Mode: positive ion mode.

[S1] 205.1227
strong (>30%): 107.049 [C7H7O+ (C6H10O lost)] 159.117 [C12H15+ (CH2O2 lost)] 163.076 [C10H11O2+ (C3H6 lost)]
medium (5-30%): 91.054 [C7H7+ benzyl/tropylium] 105.070 [C8H9+] 117.070 [C9H9+ (C4H8O2 lost)] 119.086 [C9H11+ (C4H6O2 lost)] 131.086 [C10H11+ (C3H6O2 lost)] 145.065 [C10H9O+ (C3H8O lost)] 145.101 [C11H13+ (C2H4O2 lost)] 177.091 [C11H13O2+ (C2H4 lost)] 205.122 [C13H17O2+ precursor]
weak (<5%): 135.081 159.081 187.075 187.112
-> [M+H-H2O]+ of C13H18O3: 2-Hydroxyibuprofen, CC(C(=O)O)c1ccc(CC(C)(C)O)cc1. Confidence 0.92. Retention time: 6.2 min.
Possible structures for C13H18O3 [M+H-H2O]+ (probability): 2-Hydroxyibuprofen, CC(C(=O)O)c1ccc(CC(C)(C)O)cc1, p=92% | 1-Hydroxyibuprofen, CC(C(=O)O)c1ccc(C(O)C(C)C)cc1, p=3% | not listed, p=5%

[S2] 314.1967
strong (>30%): 198.113 [C10H16NO3+] 216.124 [C10H18NO4+ (C6H10O lost)]
medium (5-30%): 86.060 [C4H8NO+] 109.065 [C7H9O+] 116.107 [C6H14NO+] 137.060 [C8H9O2+] 143.107 [C8H15O2+] 170.118 [C9H16NO2+] 279.160 [C16H23O4+ (H2O + NH3 lost)]
weak (<5%): 99.081 111.081 180.102 205.122 233.154 [C15H21O2+ (CH7NO3 lost)] 261.149 279.123 296.188
-> The ion is C16H28NO5+. Confidence 0.99. Retention time: 6.2 min.

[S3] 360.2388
strong (>30%): 85.029 [C4H5O2+] 89.060 [C4H9O2+] 121.065 [C8H9O+] 133.086 165.091 [C10H13O2+] 203.128 [C10H19O4+] 315.181 [C16H27O6+ (C2H7N lost)] 360.239 [C18H34NO6+ precursor]
medium (5-30%): 81.070 [C6H9+] 93.070 [C7H9+] 95.086 [C7H11+] 121.101 [C9H13+] 139.112 [C9H15O+] 177.112 [C8H17O4+] 185.118 [C10H17O3+] 209.118 287.150 [C14H23O6+ (C4H11N lost)] 342.211
-> Level 3: CAR 11:1;O2 | C18H33NO6 | [M+H]+. Retention time: 6.4 min.

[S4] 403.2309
strong (>30%): 331.210 [C15H32NaO6+ (C3H4O2 lost)] 403.232 [C18H36NaO8+ precursor]
medium (5-30%): 345.189 [C15H30NaO7+ (C3H6O lost)]
-> Likely formula C18H36O8 ([M+Na]+, ion C18H36NaO8+). Confidence 0.95. Retention time: 6.5 min.
Possible structures for C18H36O8 [M+Na]+ (probability): CCC(C)COCCOCCOCCOCCOCCOCCC(=O)O, p=20% | CC(O)COC(C)COC(C)COC(C)COC(C)COCCC(=O)O, p=18% | CCCCCOCCOCCOCCOCCOCCOCCC(=O)O, p=5% | not listed, p=57%

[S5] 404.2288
strong (>30%): 87.044 [C4H7O2+] 91.054 [C7H7+]
medium (5-30%): 89.060 [C4H9O2+] 103.039 [C4H7O3+] 121.065 [C8H9O+] 122.068 131.071 [C6H11O3+] 133.086 163.097 [C7H15O4+] 175.097 [C8H15O4+] 387.203 [C19H31O8+ (NH3 lost)]
weak (<5%): 93.070 103.076 177.113
-> Likely formula C19H30O8 ([M+NH4]+, ion C19H34NO8+). Confidence 0.79. Retention time: 6.7 min.
Possible structures for C19H30O8 [M+NH4]+ (probability): O=C(COCCOCCOCCOCCOCCO)OCc1ccccc1, p=34% | O=C(O)COCCOCCOCCOCCOCCOCc1ccccc1, p=28% | not listed, p=38%

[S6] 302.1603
strong (>30%): 87.044 [C4H7O2+] 103.039 [C4H7O3+] 121.065 [C8H9O+] 135.081 [C9H11O+]
medium (5-30%): 93.070 [C7H9+] 109.065 [C7H9O+] 133.065 [C9H9O+] 149.096 [C10H13O+] 153.091 [C9H13O2+] 159.081 [C11H11O+] 161.096 [C11H13O+] 165.091 [C10H13O2+] 177.091 [C11H13O2+] 179.107 [C11H15O2+] 221.118 [C13H17O3+ (CH7NO3 lost)] 239.128 [C13H19O4+ (CH5NO2 lost)] 285.135
weak (<5%): 105.070 [C8H9+]
-> Likely formula C14H20O6 ([M+NH4]+, ion C14H24NO6+). Confidence 0.96. Retention time: 6.4 min.

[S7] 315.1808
strong (>30%): 89.060 [C4H9O2+] 121.065 [C8H9O+]
medium (5-30%): 91.054 [C7H7+] 93.070 [C7H9+] 95.049 [C6H7O+] 133.086 147.081 [C10H11O+] 165.091 [C10H13O2+] 209.117 [C12H17O3+]
weak (<5%): 103.054
-> The ion is C16H27O6+. Confidence 1.00. May be an in-source fragment of S3. Retention time: 6.4 min.

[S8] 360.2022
strong (>30%): 91.054 [C7H7+]
medium (5-30%): 87.044 [C4H7O2+] 89.060 [C4H9O2+] 103.039 [C4H7O3+] 131.071 [C6H11O3+] 133.086 343.176 [C17H27O7+ (NH3 lost)]
weak (<5%): 103.076 [C5H11O2+] 107.071 147.065 165.076
-> Likely formula C17H26O7 ([M+NH4]+, ion C17H30NO7+). Confidence 0.99. Retention time: 6.5 min.
Possible structures for C17H26O7 [M+NH4]+ (probability): O=C(COCCOCCOCCOCCO)OCc1ccccc1, p=11% | O=C(O)COCCOCCOCCOCCOCc1ccccc1, p=8% | not listed, p=81%

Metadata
Source given for the study: environmental samples
Acquired on: Q Exactive
Study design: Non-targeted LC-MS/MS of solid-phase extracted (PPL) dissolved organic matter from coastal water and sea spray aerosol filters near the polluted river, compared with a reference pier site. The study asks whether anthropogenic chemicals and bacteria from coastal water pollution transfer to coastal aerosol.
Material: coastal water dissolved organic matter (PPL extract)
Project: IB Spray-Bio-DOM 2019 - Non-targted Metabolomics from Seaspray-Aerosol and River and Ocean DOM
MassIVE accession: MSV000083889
